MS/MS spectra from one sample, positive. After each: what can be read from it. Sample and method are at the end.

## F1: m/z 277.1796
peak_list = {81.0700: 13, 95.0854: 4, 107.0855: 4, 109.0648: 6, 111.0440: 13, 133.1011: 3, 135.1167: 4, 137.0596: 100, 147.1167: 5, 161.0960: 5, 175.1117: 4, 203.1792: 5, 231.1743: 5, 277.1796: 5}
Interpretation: Composition C17H25O3+; not identified further. Estimated probability 1.00. Elutes at 5.8 min.
Annotated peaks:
  81.0700 = C6H9+
  109.0648 = C7H9O+
  111.0440 = C6H7O2+
  135.1167 = C10H15+
  137.0596 = C8H9O2+
  147.1167 = C11H15+
  161.0960 = C11H13O+
  175.1117 = C12H15O+
  203.1792 = C15H23+
  231.1743 = C16H23O+
  277.1796 = C17H25O3+ precursor

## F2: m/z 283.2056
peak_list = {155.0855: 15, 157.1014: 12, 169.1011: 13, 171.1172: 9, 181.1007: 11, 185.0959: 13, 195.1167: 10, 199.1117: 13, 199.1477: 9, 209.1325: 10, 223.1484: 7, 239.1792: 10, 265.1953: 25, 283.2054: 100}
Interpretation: Composition C20H27O+; not identified further. Estimated probability 1.00. Elutes at 5.8 min.
Annotated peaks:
  155.0855 = C12H11+
  157.1014 = C12H13+
  169.1011 = C13H13+
  171.1172 = C13H15+
  181.1007 = C14H13+
  185.0959 = C13H13O+
  195.1167 = C15H15+
  199.1117 = C14H15O+
  199.1477 = C15H19+
  209.1325 = C16H17+
  223.1484 = C17H19+
  239.1792 = C18H23+
  265.1953 = C20H25+
  283.2054 = C20H27O+ precursor

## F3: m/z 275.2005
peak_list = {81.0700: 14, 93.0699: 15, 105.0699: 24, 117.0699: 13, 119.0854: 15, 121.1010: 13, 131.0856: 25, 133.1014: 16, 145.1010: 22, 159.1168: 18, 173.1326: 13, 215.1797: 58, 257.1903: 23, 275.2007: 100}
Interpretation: Composition C18H27O2+; not identified further. Estimated probability 1.00. Elutes at 5.3 min.
Annotated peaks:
  81.0700 = C6H9+
  93.0699 = C7H9+
  105.0699 = C8H9+
  117.0699 = C9H9+
  119.0854 = C9H11+
  121.1010 = C9H13+
  131.0856 = C10H11+
  133.1014 = C10H13+
  145.1010 = C11H13+
  159.1168 = C12H15+
  173.1326 = C13H17+
  215.1797 = C16H23+
  257.1903 = C18H25O+
  275.2007 = C18H27O2+ precursor

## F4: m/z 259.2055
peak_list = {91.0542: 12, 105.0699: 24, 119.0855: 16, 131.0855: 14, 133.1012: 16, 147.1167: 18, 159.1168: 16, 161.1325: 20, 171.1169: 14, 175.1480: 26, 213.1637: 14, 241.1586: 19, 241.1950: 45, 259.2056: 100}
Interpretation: Composition C18H27O+; not identified further. Likely class: Fatty Acyls. Estimated probability 1.00. Elutes at 5.8 min.
Annotated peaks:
  91.0542 = C7H7+
  105.0699 = C8H9+
  119.0855 = C9H11+
  131.0855 = C10H11+
  133.1012 = C10H13+
  147.1167 = C11H15+
  159.1168 = C12H15+
  161.1325 = C12H17+
  171.1169 = C13H15+
  175.1480 = C13H19+
  213.1637 = C16H21+
  241.1950 = C18H25+
  259.2056 = C18H27O+ precursor

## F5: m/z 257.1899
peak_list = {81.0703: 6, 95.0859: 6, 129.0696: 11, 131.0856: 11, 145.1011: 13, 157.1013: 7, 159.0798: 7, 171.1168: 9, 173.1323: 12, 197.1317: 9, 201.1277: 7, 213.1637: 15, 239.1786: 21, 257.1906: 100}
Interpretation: Composition C18H25O+; not identified further. Estimated probability 1.00. Elutes at 5.6 min.
Annotated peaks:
  81.0703 = C6H9+
  95.0859 = C7H11+
  129.0696 = C10H9+
  131.0856 = C10H11+
  145.1011 = C11H13+
  157.1013 = C12H13+
  159.0798 = C11H11O+
  171.1168 = C13H15+
  173.1323 = C13H17+
  197.1317 = C15H17+
  201.1277 = C14H17O+
  213.1637 = C16H21+
  239.1786 = C18H23+
  257.1906 = C18H25O+ precursor

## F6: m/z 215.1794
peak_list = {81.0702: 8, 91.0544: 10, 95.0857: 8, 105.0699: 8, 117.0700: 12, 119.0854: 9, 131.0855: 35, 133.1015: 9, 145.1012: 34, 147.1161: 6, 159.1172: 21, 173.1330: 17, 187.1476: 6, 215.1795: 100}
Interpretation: Composition C16H23+; not identified further. Estimated probability 1.00. Elutes at 5.7 min.
Annotated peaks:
  81.0702 = C6H9+
  91.0544 = C7H7+
  95.0857 = C7H11+
  105.0699 = C8H9+
  117.0700 = C9H9+
  119.0854 = C9H11+
  131.0855 = C10H11+
  133.1015 = C10H13+
  145.1012 = C11H13+
  147.1161 = C11H15+
  159.1172 = C12H15+
  173.1330 = C13H17+
  187.1476 = C14H19+
  215.1795 = C16H23+ precursor

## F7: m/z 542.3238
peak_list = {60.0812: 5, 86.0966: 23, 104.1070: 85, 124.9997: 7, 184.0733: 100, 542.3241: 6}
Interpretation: lysophosphatidylcholine; LPC 20:5; C28H48NO7P; [M+H]+. Double-bond position and branching are not determined. Elutes at 5.8 min.
Annotated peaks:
  60.0812 = C3H10N+
  86.0966 = C5H12N+
  104.1070 = C5H14NO+
  124.9997 = C2H6O4P+
  184.0733 = C5H15NO4P+
  542.3241 = C28H49NO7P+ precursor

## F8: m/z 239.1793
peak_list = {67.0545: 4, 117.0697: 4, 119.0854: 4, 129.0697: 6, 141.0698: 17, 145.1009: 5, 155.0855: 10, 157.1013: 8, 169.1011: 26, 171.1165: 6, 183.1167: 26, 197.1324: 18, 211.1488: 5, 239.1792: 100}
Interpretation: Composition C18H23+; not identified further. Estimated probability 0.98. Elutes at 5.3 min.
Annotated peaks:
  67.0545 = C5H7+
  117.0697 = C9H9+
  119.0854 = C9H11+
  129.0697 = C10H9+
  141.0698 = C11H9+
  145.1009 = C11H13+
  155.0855 = C12H11+
  157.1013 = C12H13+
  169.1011 = C13H13+
  171.1165 = C13H15+
  183.1167 = C14H15+
  197.1324 = C15H17+
  211.1488 = C16H19+
  239.1792 = C18H23+ precursor

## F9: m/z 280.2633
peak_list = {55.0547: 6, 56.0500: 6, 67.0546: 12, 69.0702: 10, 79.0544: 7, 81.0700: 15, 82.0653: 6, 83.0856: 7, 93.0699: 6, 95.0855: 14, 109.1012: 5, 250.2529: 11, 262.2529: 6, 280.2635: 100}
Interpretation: Composition C18H34NO+; not identified further. Estimated probability 0.99. Elutes at 5.7 min.
Annotated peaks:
  55.0547 = C4H7+
  56.0500 = C3H6N+
  67.0546 = C5H7+
  69.0702 = C5H9+
  79.0544 = C6H7+
  81.0700 = C6H9+
  82.0653 = C5H8N+
  83.0856 = C6H11+
  93.0699 = C7H9+
  95.0855 = C7H11+
  109.1012 = C8H13+
  250.2529 = C17H32N+
  262.2529 = C18H32N+
  280.2635 = C18H34NO+ precursor

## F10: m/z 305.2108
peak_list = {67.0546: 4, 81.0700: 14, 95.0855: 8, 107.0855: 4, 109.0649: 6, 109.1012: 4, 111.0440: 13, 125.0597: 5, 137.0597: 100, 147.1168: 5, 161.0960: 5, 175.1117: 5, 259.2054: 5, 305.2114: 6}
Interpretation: Composition C19H29O3+; not identified further. Estimated probability 0.98. Elutes at 5.7 min.
Annotated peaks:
  81.0700 = C6H9+
  95.0855 = C7H11+
  107.0855 = C8H11+
  109.0649 = C7H9O+
  109.1012 = C8H13+
  111.0440 = C6H7O2+
  125.0597 = C7H9O2+
  137.0597 = C8H9O2+
  147.1168 = C11H15+
  161.0960 = C11H13O+
  175.1117 = C12H15O+
  259.2054 = C18H27O+
  305.2114 = C19H29O3+ precursor

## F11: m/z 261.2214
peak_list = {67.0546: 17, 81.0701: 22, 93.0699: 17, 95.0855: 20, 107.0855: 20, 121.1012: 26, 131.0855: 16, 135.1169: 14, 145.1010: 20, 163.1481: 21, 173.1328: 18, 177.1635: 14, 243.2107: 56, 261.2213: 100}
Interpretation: Composition C18H29O+; not identified further. Estimated probability 1.00. Elutes at 5.6 min.
Annotated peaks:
  67.0546 = C5H7+
  81.0701 = C6H9+
  93.0699 = C7H9+
  95.0855 = C7H11+
  107.0855 = C8H11+
  121.1012 = C9H13+
  131.0855 = C10H11+
  135.1169 = C10H15+
  145.1010 = C11H13+
  163.1481 = C12H19+
  173.1328 = C13H17+
  177.1635 = C13H21+
  243.2107 = C18H27+
  261.2213 = C18H29O+ precursor

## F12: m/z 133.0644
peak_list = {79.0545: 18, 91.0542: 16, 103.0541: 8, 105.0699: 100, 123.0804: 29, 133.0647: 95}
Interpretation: Composition C9H9O+; not identified further. Estimated probability 1.00. Elutes at 5.6 min.
Annotated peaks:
  79.0545 = C6H7+
  91.0542 = C7H7+
  103.0541 = C8H7+
  105.0699 = C8H9+
  133.0647 = C9H9O+ precursor

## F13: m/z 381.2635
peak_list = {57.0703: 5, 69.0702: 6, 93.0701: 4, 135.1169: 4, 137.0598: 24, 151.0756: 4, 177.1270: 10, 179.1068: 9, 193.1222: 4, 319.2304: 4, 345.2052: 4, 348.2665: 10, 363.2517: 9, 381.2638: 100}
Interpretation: Tentative composition C22H37O5+. This ion alone may not settle the call. Estimated probability 0.85. Elutes at 5.7 min.
Annotated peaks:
  57.0703 = C4H9+
  69.0702 = C5H9+
  93.0701 = C7H9+
  135.1169 = C10H15+
  137.0598 = C8H9O2+
  151.0756 = C9H11O2+
  177.1270 = C12H17O+
  179.1068 = C11H15O2+
  193.1222 = C12H17O2+
  363.2517 = C22H35O4+
  381.2638 = C22H37O5+ precursor

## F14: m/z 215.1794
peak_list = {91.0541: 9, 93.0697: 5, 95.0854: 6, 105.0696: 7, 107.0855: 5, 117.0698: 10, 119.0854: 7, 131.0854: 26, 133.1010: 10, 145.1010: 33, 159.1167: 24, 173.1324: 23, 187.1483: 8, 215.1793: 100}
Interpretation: Composition C16H23+; not identified further. Estimated probability 1.00. Elutes at 5.3 min.
Annotated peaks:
  91.0541 = C7H7+
  93.0697 = C7H9+
  95.0854 = C7H11+
  105.0696 = C8H9+
  107.0855 = C8H11+
  117.0698 = C9H9+
  119.0854 = C9H11+
  131.0854 = C10H11+
  133.1010 = C10H13+
  145.1010 = C11H13+
  159.1167 = C12H15+
  173.1324 = C13H17+
  187.1483 = C14H19+
  215.1793 = C16H23+ precursor

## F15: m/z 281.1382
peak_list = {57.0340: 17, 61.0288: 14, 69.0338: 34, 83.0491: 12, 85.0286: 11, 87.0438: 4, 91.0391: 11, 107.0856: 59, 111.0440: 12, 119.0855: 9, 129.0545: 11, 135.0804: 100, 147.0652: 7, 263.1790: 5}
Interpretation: Composition C15H21O5+; not identified further. Estimated probability 1.00. Elutes at 5.6 min.
Candidates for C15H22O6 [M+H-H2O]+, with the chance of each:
  Cc1ccc(C2OC(CO)C(O)C(C(O)CO)O2)cc1C: 27%
  Cc1ccc(C2OCC(O)C(C(O)C(O)CO)O2)cc1C: 9%
  Cc1ccc(C2OCC(O)C(C(O)C(O)CO)O2)c(C)c1: 7%
  something else: 57%
Annotated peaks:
  57.0340 = C3H5O+
  61.0288 = C2H5O2+
  69.0338 = C4H5O+
  83.0491 = C5H7O+
  85.0286 = C4H5O2+
  91.0391 = C3H7O3+
  107.0856 = C8H11+
  111.0440 = C6H7O2+
  119.0855 = C9H11+
  129.0545 = C6H9O3+
  135.0804 = C9H11O+
  147.0652 = C6H11O4+

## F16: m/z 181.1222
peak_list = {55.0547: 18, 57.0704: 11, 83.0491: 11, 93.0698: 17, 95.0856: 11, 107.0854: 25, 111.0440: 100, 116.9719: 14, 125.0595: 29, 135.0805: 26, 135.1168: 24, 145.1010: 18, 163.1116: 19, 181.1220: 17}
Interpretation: Likely formula C11H16O2 ([M+H]+, ion C11H17O2+). Estimated probability 0.85. Elutes at 5.7 min.
Annotated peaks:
  55.0547 = C4H7+
  57.0704 = C4H9+
  83.0491 = C5H7O+
  93.0698 = C7H9+
  95.0856 = C7H11+
  107.0854 = C8H11+
  111.0440 = C6H7O2+
  125.0595 = C7H9O2+
  135.0805 = C9H11O+
  135.1168 = C10H15+
  145.1010 = C11H13+
  163.1116 = C11H15O+
  181.1220 = C11H17O2+ precursor

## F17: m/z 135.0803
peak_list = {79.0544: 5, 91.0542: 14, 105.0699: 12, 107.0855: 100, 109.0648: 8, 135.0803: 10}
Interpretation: Composition C9H11O+; not identified further. Estimated probability 1.00. Elutes at 5.6 min.
Annotated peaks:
  79.0544 = C6H7+
  91.0542 = C7H7+
  105.0699 = C8H9+
  107.0855 = C8H11+
  109.0648 = C7H9O+
  135.0803 = C9H11O+ precursor

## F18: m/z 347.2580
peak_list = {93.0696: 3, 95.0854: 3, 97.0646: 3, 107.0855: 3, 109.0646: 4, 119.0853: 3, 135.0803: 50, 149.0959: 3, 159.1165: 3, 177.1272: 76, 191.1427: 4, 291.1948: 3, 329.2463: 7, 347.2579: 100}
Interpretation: Likely formula C22H34O3 ([M+H]+, ion C22H35O3+). Estimated probability 0.79. Elutes at 5.7 min.
Candidates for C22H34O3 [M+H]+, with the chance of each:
  CCCC=Cc1oc(C=CCCCCCCCCC(=O)O)c(C)c1C (in silico): 17%
  something else: 83%
Annotated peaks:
  93.0696 = C7H9+
  109.0646 = C7H9O+
  119.0853 = C9H11+
  135.0803 = C9H11O+
  177.1272 = C12H17O+
  191.1427 = C13H19O+
  291.1948 = C18H27O3+
  329.2463 = C22H33O2+
  347.2579 = C22H35O3+ precursor

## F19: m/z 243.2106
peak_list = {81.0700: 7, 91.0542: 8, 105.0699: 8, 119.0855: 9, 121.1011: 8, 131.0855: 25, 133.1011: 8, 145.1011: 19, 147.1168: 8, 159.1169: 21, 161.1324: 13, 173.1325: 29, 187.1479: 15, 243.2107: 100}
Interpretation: Composition C18H27+; not identified further. Estimated probability 1.00. Elutes at 5.7 min.
Annotated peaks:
  81.0700 = C6H9+
  91.0542 = C7H7+
  105.0699 = C8H9+
  119.0855 = C9H11+
  121.1011 = C9H13+
  131.0855 = C10H11+
  133.1011 = C10H13+
  145.1011 = C11H13+
  147.1168 = C11H15+
  159.1169 = C12H15+
  161.1324 = C12H17+
  173.1325 = C13H17+
  187.1479 = C14H19+
  243.2107 = C18H27+ precursor

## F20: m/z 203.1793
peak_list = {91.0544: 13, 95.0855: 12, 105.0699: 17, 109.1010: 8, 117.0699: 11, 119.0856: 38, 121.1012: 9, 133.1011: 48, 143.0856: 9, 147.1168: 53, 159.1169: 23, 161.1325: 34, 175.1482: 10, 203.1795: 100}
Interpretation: Composition C15H23+; not identified further. Estimated probability 1.00. Elutes at 5.9 min.
Annotated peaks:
  91.0544 = C7H7+
  95.0855 = C7H11+
  105.0699 = C8H9+
  109.1010 = C8H13+
  117.0699 = C9H9+
  119.0856 = C9H11+
  121.1012 = C9H13+
  133.1011 = C10H13+
  147.1168 = C11H15+
  159.1169 = C12H15+
  161.1325 = C12H17+
  175.1482 = C13H19+
  203.1795 = C15H23+ precursor

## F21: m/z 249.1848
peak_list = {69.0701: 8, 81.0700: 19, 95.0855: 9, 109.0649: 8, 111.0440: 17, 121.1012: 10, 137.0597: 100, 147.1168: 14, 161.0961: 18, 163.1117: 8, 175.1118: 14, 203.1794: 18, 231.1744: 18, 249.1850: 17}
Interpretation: Composition C16H25O2+; not identified further. Estimated probability 0.99. Elutes at 5.9 min.
Annotated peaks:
  69.0701 = C5H9+
  81.0700 = C6H9+
  95.0855 = C7H11+
  109.0649 = C7H9O+
  111.0440 = C6H7O2+
  121.1012 = C9H13+
  137.0597 = C8H9O2+
  147.1168 = C11H15+
  161.0961 = C11H13O+
  163.1117 = C11H15O+
  175.1118 = C12H15O+
  203.1794 = C15H23+
  231.1744 = C16H23O+
  249.1850 = C16H25O2+ precursor

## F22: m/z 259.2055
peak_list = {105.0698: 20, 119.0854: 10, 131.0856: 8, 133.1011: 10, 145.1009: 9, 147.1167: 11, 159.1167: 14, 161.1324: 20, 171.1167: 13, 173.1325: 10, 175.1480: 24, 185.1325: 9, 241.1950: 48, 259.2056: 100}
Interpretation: Composition C18H27O+; not identified further. Estimated probability 1.00. Elutes at 5.4 min.
Annotated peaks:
  105.0698 = C8H9+
  119.0854 = C9H11+
  131.0856 = C10H11+
  133.1011 = C10H13+
  145.1009 = C11H13+
  147.1167 = C11H15+
  159.1167 = C12H15+
  161.1324 = C12H17+
  171.1167 = C13H15+
  173.1325 = C13H17+
  175.1480 = C13H19+
  185.1325 = C14H17+
  241.1950 = C18H25+
  259.2056 = C18H27O+ precursor

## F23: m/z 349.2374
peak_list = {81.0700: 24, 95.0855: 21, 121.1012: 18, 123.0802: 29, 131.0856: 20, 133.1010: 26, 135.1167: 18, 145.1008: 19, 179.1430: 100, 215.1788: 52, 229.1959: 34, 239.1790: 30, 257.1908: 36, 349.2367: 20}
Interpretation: Composition C21H33O4+; not identified further. Estimated probability 1.00. Elutes at 5.7 min.
Annotated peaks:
  81.0700 = C6H9+
  95.0855 = C7H11+
  121.1012 = C9H13+
  123.0802 = C8H11O+
  131.0856 = C10H11+
  133.1010 = C10H13+
  135.1167 = C10H15+
  145.1008 = C11H13+
  179.1430 = C12H19O+
  215.1788 = C16H23+
  229.1959 = C17H25+
  239.1790 = C18H23+
  257.1908 = C18H25O+
  349.2367 = C21H33O4+ precursor

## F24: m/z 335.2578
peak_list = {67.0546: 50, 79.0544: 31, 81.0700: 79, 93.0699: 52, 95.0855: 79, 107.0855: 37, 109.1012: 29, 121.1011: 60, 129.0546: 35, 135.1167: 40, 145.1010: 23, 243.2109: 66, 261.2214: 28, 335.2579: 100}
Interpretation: Composition C21H35O3+; not identified further. Estimated probability 1.00. Elutes at 5.7 min.
Annotated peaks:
  67.0546 = C5H7+
  79.0544 = C6H7+
  81.0700 = C6H9+
  93.0699 = C7H9+
  95.0855 = C7H11+
  107.0855 = C8H11+
  109.1012 = C8H13+
  121.1011 = C9H13+
  129.0546 = C6H9O3+
  135.1167 = C10H15+
  145.1010 = C11H13+
  243.2109 = C18H27+
  261.2214 = C18H29O+
  335.2579 = C21H35O3+ precursor

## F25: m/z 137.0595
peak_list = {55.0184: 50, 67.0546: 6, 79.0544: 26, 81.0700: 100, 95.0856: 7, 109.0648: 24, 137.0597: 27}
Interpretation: Composition C8H9O2+; not identified further. Estimated probability 1.00. Elutes at 5.8 min.
Annotated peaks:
  55.0184 = C3H3O+
  67.0546 = C5H7+
  79.0544 = C6H7+
  81.0700 = C6H9+
  109.0648 = C7H9O+
  137.0597 = C8H9O2+ precursor

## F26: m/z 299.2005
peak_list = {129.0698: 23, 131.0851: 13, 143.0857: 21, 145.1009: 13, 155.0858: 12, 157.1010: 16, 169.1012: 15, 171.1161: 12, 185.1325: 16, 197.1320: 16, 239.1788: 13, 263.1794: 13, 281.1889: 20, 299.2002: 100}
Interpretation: Composition C20H27O2+; not identified further. Estimated probability 1.00. Elutes at 5.4 min.
Annotated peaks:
  129.0698 = C10H9+
  131.0851 = C10H11+
  143.0857 = C11H11+
  145.1009 = C11H13+
  155.0858 = C12H11+
  157.1010 = C12H13+
  169.1012 = C13H13+
  171.1161 = C13H15+
  185.1325 = C14H17+
  197.1320 = C15H17+
  239.1788 = C18H23+
  263.1794 = C20H23+
  281.1889 = C20H25O+
  299.2002 = C20H27O2+ precursor

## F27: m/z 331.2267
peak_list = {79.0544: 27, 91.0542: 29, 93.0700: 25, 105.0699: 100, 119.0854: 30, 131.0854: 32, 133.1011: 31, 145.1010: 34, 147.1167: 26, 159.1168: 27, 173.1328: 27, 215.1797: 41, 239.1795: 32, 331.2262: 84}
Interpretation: Composition C21H31O3+; not identified further. Estimated probability 1.00. Elutes at 5.7 min.
Annotated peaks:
  79.0544 = C6H7+
  91.0542 = C7H7+
  93.0700 = C7H9+
  105.0699 = C8H9+
  119.0854 = C9H11+
  131.0854 = C10H11+
  133.1011 = C10H13+
  145.1010 = C11H13+
  147.1167 = C11H15+
  159.1168 = C12H15+
  173.1328 = C13H17+
  215.1797 = C16H23+
  239.1795 = C18H23+
  331.2262 = C21H31O3+ precursor

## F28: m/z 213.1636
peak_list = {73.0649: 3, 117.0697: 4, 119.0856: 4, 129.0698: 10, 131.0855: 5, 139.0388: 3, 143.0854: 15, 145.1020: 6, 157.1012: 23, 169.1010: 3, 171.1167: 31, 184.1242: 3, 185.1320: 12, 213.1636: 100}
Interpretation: Composition C16H21+; not identified further. Estimated probability 1.00. Elutes at 5.8 min.
Annotated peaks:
  117.0697 = C9H9+
  119.0856 = C9H11+
  129.0698 = C10H9+
  131.0855 = C10H11+
  143.0854 = C11H11+
  145.1020 = C11H13+
  157.1012 = C12H13+
  169.1010 = C13H13+
  171.1167 = C13H15+
  185.1320 = C14H17+
  213.1636 = C16H21+ precursor

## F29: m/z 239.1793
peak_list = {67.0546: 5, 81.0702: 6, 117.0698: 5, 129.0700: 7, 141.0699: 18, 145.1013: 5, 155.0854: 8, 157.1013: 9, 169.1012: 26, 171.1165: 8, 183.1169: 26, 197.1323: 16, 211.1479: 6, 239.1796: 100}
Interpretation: Composition C18H23+; not identified further. Estimated probability 0.98. Elutes at 5.7 min.
Annotated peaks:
  67.0546 = C5H7+
  81.0702 = C6H9+
  117.0698 = C9H9+
  129.0700 = C10H9+
  141.0699 = C11H9+
  145.1013 = C11H13+
  155.0854 = C12H11+
  157.1013 = C12H13+
  169.1012 = C13H13+
  171.1165 = C13H15+
  183.1169 = C14H15+
  197.1323 = C15H17+
  211.1479 = C16H19+
  239.1796 = C18H23+ precursor

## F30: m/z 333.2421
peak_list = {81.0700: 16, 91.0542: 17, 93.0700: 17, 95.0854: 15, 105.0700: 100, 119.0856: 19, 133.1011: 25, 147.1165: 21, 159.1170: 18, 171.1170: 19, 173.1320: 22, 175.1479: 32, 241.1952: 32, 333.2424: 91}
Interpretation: Composition C21H33O3+; not identified further. Estimated probability 0.99. Elutes at 5.4 min.
Annotated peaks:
  81.0700 = C6H9+
  91.0542 = C7H7+
  93.0700 = C7H9+
  95.0854 = C7H11+
  105.0700 = C8H9+
  119.0856 = C9H11+
  133.1011 = C10H13+
  147.1165 = C11H15+
  159.1170 = C12H15+
  171.1170 = C13H15+
  173.1320 = C13H17+
  175.1479 = C13H19+
  241.1952 = C18H25+
  333.2424 = C21H33O3+ precursor

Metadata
Source given for the study: environmental samples
MS platform: Q Exactive
Method: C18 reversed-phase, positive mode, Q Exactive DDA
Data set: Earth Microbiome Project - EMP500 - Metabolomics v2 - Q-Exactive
